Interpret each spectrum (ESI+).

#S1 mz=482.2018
465.1801 / 52 | 447.1665 / 100 (C23H27O9+) | 433.1559 / 23 | 429.1971 / 24 | 429.1487 / 50 | 419.1761 / 34 | 415.1418 / 36 | 411.1373 / 24 | 405.1606 / 23 | 401.1615 / 47 (C22H25O7+) |
387.1459 / 41 (C21H23O7+) | 383.1482 / 37 | 369.1335 / 33 (C21H21O6+) | 355.1559 / 27 (C21H23O5+) | 355.1186 / 24 (C20H19O6+) | 351.1227 / 20 (C21H19O5+) | 341.1385 / 29 (C20H21O5+) | 327.1227 / 22 | 323.1277 / 28 (C20H19O4+) | 313.1440 / 23 (C19H21O4+) |
295.1332 / 23 | 281.1181 / 22
C23H32NO10+; most likely C23H28O10 as [M+NH4]+. No structure assigned. (p = 0.90). Elutes at 316 s.

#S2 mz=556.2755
467.2257 / 14 | 395.2069 / 30 (C21H31O7+) | 225.1121 / 100 (C12H17O4+) | 173.1331 / 4 (C13H17+) | 169.0862 / 5 (C9H13O3+) | 159.1167 / 8 (C12H15+) | 157.1015 / 5 (C12H13+) | 155.1068 / 8 (C9H15O2+) | 153.0913 / 8 (C9H13O2+) | 147.1169 / 5 (C11H15+) |
145.1018 / 5 (C11H13+) | 133.1015 / 5 (C10H13+) | 121.1017 / 5 (C9H13+) | 119.0862 / 5 (C9H11+) | 109.1018 / 6 (C8H13+) | 109.0652 / 5 (C7H9O+) | 107.0860 / 6 (C8H11+) | 99.0810 / 6 (C6H11O+) | 87.0447 / 5 (C4H7O2+) | 83.0861 / 7 (C6H11+) |
81.0705 / 31 (C6H9+) | 79.0549 / 5 (C6H7+)
C27H42NO11+; most likely C27H38O11 as [M+NH4]+. No structure assigned. Class: Carboxylic acids and derivatives. (p = 0.97). Elutes at 626 s.
Ranked candidates for C27H38O11 [M+NH4]+: 16% C=CC(=O)OCC(CC)(COCCC(=O)OCC(CC)(COC(=O)C=C)COC(=O)C=C)COC(=O)C=C; 84% something else

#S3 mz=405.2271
405.2306 / 100 (precursor) | 387.2159 / 28 | 373.2015 / 29 (C22H29O5+) | 355.1903 / 33 (C22H27O4+) | 345.2072 / 20 (C21H29O4+) | 327.1958 / 33 (C21H27O3+) | 313.1797 / 21 (C20H25O3+) | 295.1696 / 22 (C20H23O2+) | 267.1735 / 18 | 211.1122 / 25 (C15H15O+) |
197.1329 / 19 (C15H17+) | 173.1325 / 19 (C13H17+) | 159.1169 / 18 (C12H15+) | 157.1015 / 19 (C12H13+) | 133.1013 / 30 (C10H13+) | 121.1013 / 22 (C9H13+) | 119.0858 / 25 (C9H11+) | 107.0859 / 27 (C8H11+) | 105.0702 / 19 (C8H9+) | 95.0861 / 22 (C7H11+) |
93.0704 / 18 (C7H9+) | 81.0705 / 18 (C6H9+)
Ion formula C23H33O6+; adduct and structure open. (p = 0.99). Elutes at 615 s.

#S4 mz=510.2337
493.2082 / 40 (C25H33O10+) | 475.1917 / 57 | 461.1839 / 100 (C24H29O9+) | 447.2046 / 36 | 443.1646 / 71 | 433.1937 / 45 | 425.1531 / 40 | 415.1762 / 77 (C23H27O7+) | 401.1599 / 44 (C22H25O7+) | 397.1626 / 55 |
383.1478 / 64 | 369.1702 / 39 (C22H25O5+) | 369.1324 / 36 | 365.1368 / 39 | 355.1535 / 55 | 337.1436 / 52 | 327.1591 / 35 (C20H23O4+) | 323.1270 / 42 | 309.1486 / 43 | 281.1167 / 35 |
123.0809 / 35 (C8H11O+) | 107.0859 / 36 (C8H11+)
C25H36NO10+; most likely C25H32O10 as [M+NH4]+. No structure assigned. (p = 0.95). Elutes at 464 s.

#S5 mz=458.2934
409.1973 / 16 | 381.2445 / 8 | 321.1850 / 13 | 221.1540 / 17 (C14H21O2+) | 177.1276 / 50 (C12H17O+) | 175.1121 / 13 (C12H15O+) | 165.0916 / 19 (C10H13O2+) | 161.0962 / 62 (C11H13O+) | 147.0803 / 8 (C10H11O+) | 145.1013 / 9 (C11H13+) |
135.0805 / 100 (C9H11O+) | 133.1015 / 9 (C10H13+) | 123.1173 / 8 (C9H15+) | 121.1018 / 8 (C9H13+) | 121.0651 / 11 (C8H9O+) | 119.0859 / 8 (C9H11+) | 109.1015 / 9 (C8H13+) | 107.0859 / 8 (C8H11+) | 95.0862 / 11 (C7H11+) | 93.0703 / 9 (C7H9+) |
89.0603 / 9 | 81.0707 / 8 (C6H9+)
Formula only (level 4): ion C24H44NO5S+; adduct uncertain. Elutes at 647 s.

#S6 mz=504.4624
255.2320 / 14 (C16H31O2+) | 227.2005 / 7 (C14H27O2+) | 213.1850 / 81 (C13H25O2+) | 199.1694 / 100 (C12H23O2+) | 185.1536 / 14 (C11H21O2+) | 151.0965 / 1 | 95.0860 / 2 | 89.0603 / 4 | 85.1018 / 2 | 81.0705 / 2
Best ion formula, uncertain: C29H62NO5+. (p = 0.80). Elutes at 716 s.

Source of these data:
Source given for the study: environmental samples
Instrument: Q Exactive
Preparation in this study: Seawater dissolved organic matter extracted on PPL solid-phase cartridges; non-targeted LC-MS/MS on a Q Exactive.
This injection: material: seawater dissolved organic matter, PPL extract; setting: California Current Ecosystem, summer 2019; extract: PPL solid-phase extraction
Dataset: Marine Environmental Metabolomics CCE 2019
